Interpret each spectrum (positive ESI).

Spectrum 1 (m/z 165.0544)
67.055 4 C5H7+ loss of C4H2O3
81.070 6 C6H9+ loss of C3O3
91.054 9 C7H7+ loss of C2H2O3
93.070 4 C7H9+ loss of C2O3
95.049 6 C6H7O+ loss of C3H2O2
95.086 6
105.070 6
109.065 17 C7H9O+ loss of C2O2
119.085 15
123.044 33 C7H7O2+ loss of C2H2O
123.080 30
133.029 4 C8H5O2+ loss of CH4O
137.060 100 C8H9O2+ loss of CO
137.096 6
142.967 16
144.864 4
147.081 10
165.055 79 C9H9O3+ precursor
What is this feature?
The ion is C9H9O3+. Estimated probability 0.97. Retention time: 1.2 min.

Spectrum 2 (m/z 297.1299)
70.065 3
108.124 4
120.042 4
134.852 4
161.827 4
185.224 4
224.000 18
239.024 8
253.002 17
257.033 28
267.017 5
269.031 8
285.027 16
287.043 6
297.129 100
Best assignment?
Not annotated. Retention time: 0.8 min.

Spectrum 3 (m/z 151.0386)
67.054 11 C5H7+ loss of C3O3
73.084 3
76.935 3
78.995 3
79.054 4 C6H7+ loss of C2O3
81.070 5
95.049 14 C6H7O+ loss of C2O2
95.085 12
101.923 3
105.070 15
109.065 6
123.044 87 C7H7O2+ loss of CO
123.080 51
133.065 3
141.054 4
151.039 100 C8H7O3+ precursor
Annotation?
The ion is C8H7O3+. Estimated probability 1.00. Retention time: 1.5 min.
Structure candidates, most likely first: 2,6-bis(hydroxymethyl)cyclohexa-2,5-diene-1,4-dione, O=C1C=C(CO)C(=O)C(CO)=C1 as [M+H-H2O]+ 0.07 | 4-methyl-3,6-dioxocyclohexa-1,4-diene-1-carbaldehyde, CC1=CC(=O)C(C=O)=CC1=O as [M+H]+ 0.04 | 3,5-dihydroxy-4,6-dimethylcyclohexa-3,5-diene-1,2-dione, CC1=C(O)C(=O)C(=O)C(C)=C1O as [M+H-H2O]+ 0.03 | not listed 0.86

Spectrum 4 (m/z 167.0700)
79.054 16 C6H7+ loss of C3H4O3
84.960 5
93.070 2 C7H9+ loss of C2H2O3
95.049 3 C6H7O+ loss of C3H4O2
97.065 5 C6H9O+ loss of C3H2O2
107.049 28 C7H7O+ loss of C2H4O2
107.085 6
109.065 6 C7H9O+ loss of C2H2O2
120.080 3
121.065 20 C8H9O+ loss of CH2O2
123.044 8 C7H7O2+ loss of C2H4O
124.052 2
125.060 7 C7H9O2+ loss of C2H2O
135.044 19 C8H7O2+ loss of CH4O
139.075 6 C8H11O2+ loss of CO
149.059 11 C9H9O2+ loss of H2O
149.096 3
167.070 100 C9H11O3+ precursor
Identity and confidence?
Formula only (level 4): ion C9H11O3+; adduct uncertain. Retention time: 0.9 min.

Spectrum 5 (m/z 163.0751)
55.018 6 C3H3O+
79.054 14 C6H7+ loss of C4H4O2
91.054 11 C7H7+ loss of C3H4O2
93.070 13 C7H9+ loss of C3H2O2
103.054 21 C8H7+ loss of C2H4O2
105.033 5 C7H5O+ loss of C3H6O
105.070 10 C8H9+ loss of C2H2O2
107.049 100 C7H7O+ loss of C3H4O
107.086 20 C8H11+ loss of C2O2
115.054 9 C9H7+ loss of CH4O2
117.069 15 C9H9+ loss of CH2O2
120.056 7
121.065 10 C8H9O+ loss of C2H2O
121.100 5
131.049 11 C9H7O+ loss of CH4O
135.080 73 C9H11O+ loss of CO
139.982 7
163.075 98 C10H11O2+ precursor
Best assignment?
The ion is C10H11O2+. Estimated probability 1.00. Retention time: 2.1 min.

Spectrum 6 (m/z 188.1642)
83.085 3
85.870 3
88.022 13
129.091 100 C7H13O2+ loss of C3H9N
146.060 4
188.164 12 C10H22NO2+ precursor
Which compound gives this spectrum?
The ion is C10H22NO2+. Estimated probability 0.97. Retention time: 1.4 min.

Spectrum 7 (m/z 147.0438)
50.906 1
55.935 7
88.968 4
91.054 35 C7H7+ loss of C2O2
97.008 2
105.070 7
117.070 4
119.049 67 C8H7O+ loss of CO
119.085 27
123.964 3
128.951 28
129.070 4
130.028 19
147.044 100 C9H7O2+ precursor
Which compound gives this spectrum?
The ion is C9H7O2+. May be an in-source fragment. Estimated probability 0.97. Retention time: 1.9 min.

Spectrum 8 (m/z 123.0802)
53.039 1
55.018 2 C3H3O+ loss of C5H8
55.055 2 C4H7+ loss of C4H4O
65.039 1
67.054 20 C5H7+ loss of C3H4O
72.937 4
79.054 10 C6H7+ loss of C2H4O
81.033 1 C5H5O+ loss of C3H6
81.070 13 C6H9+ loss of C2H2O
90.948 1
93.070 6 C7H9+ loss of CH2O
95.049 8 C6H7O+ loss of C2H4
95.085 29 C7H11+ loss of CO
96.089 1
97.008 2
105.070 6 C8H9+ loss of H2O
123.080 100 C8H11O+ precursor
What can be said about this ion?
The ion is C8H11O+. Estimated probability 1.00. Retention time: 2.1 min.

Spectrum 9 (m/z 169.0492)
81.033 3
85.029 3
88.968 4
95.085 3
97.065 9 C6H9O+ loss of C2O3
105.070 4
109.028 29 C6H5O2+ loss of C2H4O2
109.065 3
111.044 10 C6H7O2+ loss of C2H2O2
123.044 5 C7H7O2+ loss of CH2O2
123.080 20
125.060 11 C7H9O2+ loss of CO2
126.031 24 C6H6O3+•
128.950 17
141.054 100 C7H9O3+ loss of CO
146.961 20
151.075 14
169.049 50 C8H9O4+ precursor
Identity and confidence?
Likely formula C8H8O4 ([M+H]+, ion C8H9O4+). Estimated probability 0.95. Retention time: 1.4 min.
Structure candidates for C8H8O4 [M+H]+, most likely first: 2,6-Dimethoxyquinone, COC1=CC(=O)C=C(OC)C1=O 0.18 | 2,5-Dimethoxy-1,4-benzoquinone, COC1=CC(=O)C(OC)=CC1=O 0.14 | 4,5-dimethoxycyclohexa-3,5-diene-1,2-dione, COC1=CC(=O)C(=O)C=C1OC 0.05 | 3,5-dimethoxycyclohexa-3,5-diene-1,2-dione, COC1=CC(=O)C(=O)C(OC)=C1 0.04 | not listed 0.59

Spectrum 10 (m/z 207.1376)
104.090 6
105.070 7 C8H9+
107.086 8 C8H11+
119.085 20 C9H11+ loss of C4H8O2
133.101 7 C10H13+ loss of C3H6O2
142.107 4
147.081 10 C10H11O+ loss of C3H8O
149.060 8 C9H9O2+ loss of C4H10
149.096 43 C10H13O+ loss of C3H6O
161.059 7
161.096 7 C11H13O+ loss of C2H6O
162.055 20
186.823 5
189.127 9 C13H17O+ loss of H2O
207.138 100 C13H19O2+ precursor
What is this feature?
The ion is C13H19O2+. Estimated probability 0.99. Retention time: 2.0 min.
Structure candidates for C13H18O2 [M+H]+, most likely first: 4-Oxo-b-ionone, CC(=O)C=CC1=C(C)C(=O)CCC1(C)C 0.16 | 3,5,5-trimethyl-4-[(E)-3-oxobut-1-enyl]cyclohex-2-en-1-one, CC(=O)C=CC1C(C)=CC(=O)CC1(C)C 0.10 | not listed 0.74

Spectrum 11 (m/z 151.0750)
55.018 11 C3H3O+ loss of C6H8O
67.054 16 C5H7+ loss of C4H4O2
81.034 14 C5H5O+ loss of C4H6O
81.070 19 C6H9+ loss of C3H2O2
91.054 10 C7H7+ loss of C2H4O2
93.070 13 C7H9+ loss of C2H2O2
95.049 43 C6H7O+ loss of C3H4O
95.086 58 C7H11+ loss of C2O2
105.070 86 C8H9+ loss of CH2O2
106.129 7
107.085 9 C8H11+ loss of CO2
109.065 74 C7H9O+ loss of C2H2O
123.044 14 C7H7O2+ loss of C2H4
123.080 55 C8H11O+ loss of CO
133.065 73 C9H9O+ loss of H2O
141.054 17
151.075 100 C9H11O2+ precursor
Best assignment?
The ion is C9H11O2+. Estimated probability 1.00. Retention time: 1.1 min.

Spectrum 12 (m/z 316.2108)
62.060 6 C2H8NO+
81.070 8 C6H9+
84.081 2
102.091 100 C5H12NO+
123.117 25 C9H15+
128.107 6 C7H14NO+
316.211 40 C16H30NO5+ precursor
What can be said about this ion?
Likely formula C16H29NO5 ([M+H]+, ion C16H30NO5+). Estimated probability 0.91. Retention time: 2.0 min.
Structure candidates for C16H29NO5 [M+H]+, most likely first: COC(=O)CCC(=O)OCCN1C(C)(C)CC(O)CC1(C)C 0.11 | CC1(C)CC(OC(=O)CCCC(=O)O)CC(C)(C)N1CCO (in silico) 0.03 | COC(=O)CCC(=O)OC1CC(C)(C)N(CCO)C(C)(C)C1 (in silico) 0.03 | not listed 0.83

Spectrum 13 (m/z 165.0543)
67.055 5 C5H7+ loss of C4H2O3
91.054 9 C7H7+ loss of C2H2O3
95.049 7 C6H7O+ loss of C3H2O2
95.085 11
105.070 3
109.065 5 C7H9O+ loss of C2O2
109.101 7
119.049 31 C8H7O+ loss of CH2O2
119.085 17
123.044 2
123.080 28
137.060 14 C8H9O2+ loss of CO
137.096 25
142.967 6
147.044 100 C9H7O2+ loss of H2O
147.081 22
148.048 4
165.055 24 C9H9O3+ precursor
What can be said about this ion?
The ion is C9H9O3+. Estimated probability 1.00. Retention time: 1.7 min.

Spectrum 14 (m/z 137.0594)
53.039 2 C4H5+ loss of C4H4O2
55.018 3 C3H3O+ loss of C5H6O
56.965 4
67.055 8 C5H7+ loss of C3H2O2
68.997 3 C3HO2+ loss of C5H8
79.054 8 C6H7+ loss of C2H2O2
81.034 3 C5H5O+ loss of C3H4O
81.070 20 C6H9+ loss of C2O2
91.054 15 C7H7+ loss of CH2O2
93.069 2 C7H9+ loss of CO2
94.042 3 C6H6O+•
95.049 4 C6H7O+ loss of C2H2O
109.065 17 C7H9O+ loss of CO
109.101 2
114.971 13
119.049 5 C8H7O+ loss of H2O
122.036 19 C7H6O2+•
137.059 100 C8H9O2+ precursor
What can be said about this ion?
The ion is C8H9O2+. Estimated probability 1.00. Retention time: 1.0 min.

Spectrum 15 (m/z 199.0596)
53.039 2 C4H5+
74.097 19
93.070 2
94.065 3
95.049 21 C6H7O+
100.076 3
107.049 12
123.044 14 C7H7O2+ loss of C2H4O3
140.047 100 C7H8O3+•
141.050 3
155.070 14 C8H11O3+ loss of CO2
181.049 3 C9H9O4+ loss of H2O
Identity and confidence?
[M+H]+, C9H10O5, COc1cc(C(=O)O)cc(OC)c1O, Syringic acid [level 2]. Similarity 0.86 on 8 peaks. Retention time: 1.0 min.

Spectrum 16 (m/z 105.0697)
51.023 1
53.039 7 C4H5+ loss of C4H4
58.066 1
79.054 24 C6H7+ loss of C2H2
81.033 1
95.049 4
97.008 3
103.054 18
105.070 100 C8H9+ precursor
What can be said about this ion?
The ion is C8H9+. Estimated probability 1.00. Retention time: 2.1 min.

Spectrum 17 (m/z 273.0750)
64.903 4
76.946 4
111.008 6 C5H3O3+
123.044 100 C7H7O2+
147.043 4 C9H7O2+
163.039 7 C9H7O3+
175.881 4
189.055 6 C11H9O3+ loss of C4H4O2
233.919 5
273.075 27 C15H13O5+ precursor
Which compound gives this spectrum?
The ion is C15H13O5+. Estimated probability 1.00. Retention time: 1.4 min.

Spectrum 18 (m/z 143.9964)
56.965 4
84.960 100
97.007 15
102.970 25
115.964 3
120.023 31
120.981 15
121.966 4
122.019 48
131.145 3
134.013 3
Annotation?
Unknown. Retention time: 1.9 min.

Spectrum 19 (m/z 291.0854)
95.049 2 C6H7O+
119.049 2 C8H7O+
123.044 56 C7H7O2+
124.047 2
139.039 100 C7H7O3+
140.042 4
147.044 21 C9H7O2+
151.039 3 C8H7O3+
161.060 5 C10H9O2+
165.054 17 C9H9O3+
179.070 3 C10H11O3+
207.065 10 C11H11O4+ loss of C4H4O2
291.086 5 C15H15O6+ precursor
Which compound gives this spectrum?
epicatechin, C15H14O6, [M+H]+, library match (level 2). SMILES Oc1cc(O)c2c(c1)OC(c1ccc(O)c(O)c1)C(O)C2 Could also be 3`,4,4`,5,7-Pentahydroxyflavan (Oc1cc(O)c2c(c1)OC(c1ccc(O)c(O)c1)CC2O). Retention time: 1.7 min.

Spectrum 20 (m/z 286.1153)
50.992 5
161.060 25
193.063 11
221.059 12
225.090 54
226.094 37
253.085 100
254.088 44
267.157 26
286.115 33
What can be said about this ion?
No annotation. Retention time: 2.0 min.

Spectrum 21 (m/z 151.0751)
67.055 6 C5H7+ loss of C4H4O2
79.054 7 C6H7+ loss of C3H4O2
81.070 12 C6H9+ loss of C3H2O2
93.070 6 C7H9+ loss of C2H2O2
95.049 22 C6H7O+ loss of C3H4O
95.085 7 C7H11+ loss of C2O2
105.070 12 C8H9+ loss of CH2O2
108.021 5
109.065 57 C7H9O+ loss of C2H2O
123.044 100 C7H7O2+ loss of C2H4
123.080 45 C8H11O+ loss of CO
124.047 6
151.075 27 C9H11O2+ precursor
Annotation?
The ion is C9H11O2+. Estimated probability 1.00. Retention time: 1.7 min.

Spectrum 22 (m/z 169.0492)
68.997 3
81.034 7 C5H5O+ loss of C3H4O3
109.028 32 C6H5O2+ loss of C2H4O2
111.007 4 C5H3O3+ loss of C3H6O
111.044 6 C6H7O2+ loss of C2H2O2
126.031 22 C6H6O3+•
128.951 3
141.054 100 C7H9O3+ loss of CO
142.058 4
151.039 3
154.026 4
169.049 51 C8H9O4+ precursor
What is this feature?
The ion is C8H9O4+. Estimated probability 1.00. Retention time: 1.9 min.

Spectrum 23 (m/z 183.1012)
71.049 11 C4H7O+
81.070 4
93.070 4
95.049 4
95.085 8
97.065 5
99.044 100 C5H7O2+ loss of C5H8O
109.065 3
119.085 4
123.080 17 C8H11O+ loss of C2H4O2
125.060 13 C7H9O2+ loss of C3H6O
127.075 20
137.096 12 C9H13O+ loss of CH2O2
141.091 8 C8H13O2+ loss of C2H2O
147.080 4
155.106 20 C9H15O2+ loss of CO
165.091 18 C10H13O2+ loss of H2O
183.101 50 C10H15O3+ precursor
Annotation?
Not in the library, but it fragments like 4-Hydroxy-6-methyl-2-pyrone (Cc1cc(O)cc(=O)o1) offset by +56.0626 = +C4H8. Formula C10H14O3, [M+H]+. The link is tentative. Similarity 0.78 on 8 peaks. Retention time: 1.6 min.

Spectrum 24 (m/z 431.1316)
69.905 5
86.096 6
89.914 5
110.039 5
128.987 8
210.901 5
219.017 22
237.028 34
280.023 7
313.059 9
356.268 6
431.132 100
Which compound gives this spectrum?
Not annotated. Retention time: 2.0 min.

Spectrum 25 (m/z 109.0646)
53.039 4 C4H5+ loss of C3H4O
55.018 2
65.039 2
67.055 27 C5H7+ loss of C2H2O
72.937 15
79.054 51 C6H7+ loss of CH2O
80.058 3
81.034 8 C5H5O+ loss of C2H4
81.070 69 C6H9+ loss of CO
82.073 2
86.006 3
87.004 29
90.947 9
91.054 4 C7H7+ loss of H2O
94.041 2
96.009 3
100.024 2
109.065 100 C7H9O+ precursor
What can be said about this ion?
The ion is C7H9O+. Estimated probability 1.00. Retention time: 1.2 min.

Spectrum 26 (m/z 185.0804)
110.036 6
111.044 2 C6H7O2+ loss of C3H6O2
125.060 43 C7H9O2+ loss of C2H4O2
139.039 5 C7H7O3+ loss of C2H6O
153.054 100 C8H9O3+ loss of CH4O
154.062 31 C8H10O3+•
170.057 5
185.081 31 C9H13O4+ precursor
What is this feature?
Putatively 3,4,5-Trimethoxyphenol (C9H12O4, [M+H]+): c1(O)cc(OC)c(OC)c(OC)c1. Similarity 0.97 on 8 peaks. Retention time: 1.9 min.

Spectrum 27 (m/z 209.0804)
95.049 9 C6H7O+
97.065 11 C6H9O+
121.065 34 C8H9O+ loss of C3H4O3
121.101 10 C9H13+ loss of C2O4
125.060 37 C7H9O2+ loss of C4H4O2
149.060 58 C9H9O2+ loss of C2H4O2
149.096 30
151.039 10 C8H7O3+ loss of C3H6O
151.075 21 C9H11O2+ loss of C2H2O2
163.039 21 C9H7O3+ loss of C2H6O
163.111 10
166.063 29 C9H10O3+•
177.055 33 C10H9O3+ loss of CH4O
178.062 100 C10H10O3+•
181.086 41 C10H13O3+ loss of CO
191.106 14
194.058 35 C10H10O4+•
209.081 86 C11H13O4+ precursor
Identity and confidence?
The ion is C11H13O4+. Estimated probability 1.00. Retention time: 2.1 min.

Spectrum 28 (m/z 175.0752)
91.054 14 C7H7+ loss of C4H4O2
105.069 10 C8H9+ loss of C3H2O2
119.086 36 C9H11+ loss of C2O2
129.069 9 C10H9+ loss of CH2O2
147.080 12 C10H11O+ loss of CO
151.987 6
175.075 100 C11H11O2+ precursor
Identity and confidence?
The ion is C11H11O2+. Estimated probability 1.00. Retention time: 1.7 min.

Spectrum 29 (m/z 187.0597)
60.891 3
79.054 3
88.022 18
127.039 41 C6H7O3+ loss of C2H4O2
141.054 24 C7H9O3+ loss of CH2O2
154.836 4
155.034 100 C7H7O4+ loss of CH4O
158.072 4
159.080 22
159.117 14
172.088 6
What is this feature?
Likely formula C8H10O5 ([M+H]+, ion C8H11O5+). Estimated probability 0.97. Retention time: 1.7 min.
Structure candidates for C8H10O5 [M+H]+, most likely first: dimethyl (2Z,4E)-2-hydroxyhexa-2,4-dienedioate, COC(=O)C=CC=C(O)C(=O)OC 0.05 | 4R-Talactone B, COC(=O)CC1=C(O)C(=O)OC1C 0.05 | not listed 0.90

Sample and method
Organism: Homo sapiens
Instrument: Q Exactive
Preparation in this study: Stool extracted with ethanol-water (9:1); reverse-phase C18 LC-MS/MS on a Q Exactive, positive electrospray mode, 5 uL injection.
Sample: time: visit 1; extract: ethanol-water (9:1); method: C18 reverse phase, positive mode, Q Exactive; material: stool; treatment: baseline (normal sleep)
Study: ONR Primary - Stool
Tags: metabolomics, GNPS, Humans, Sleep
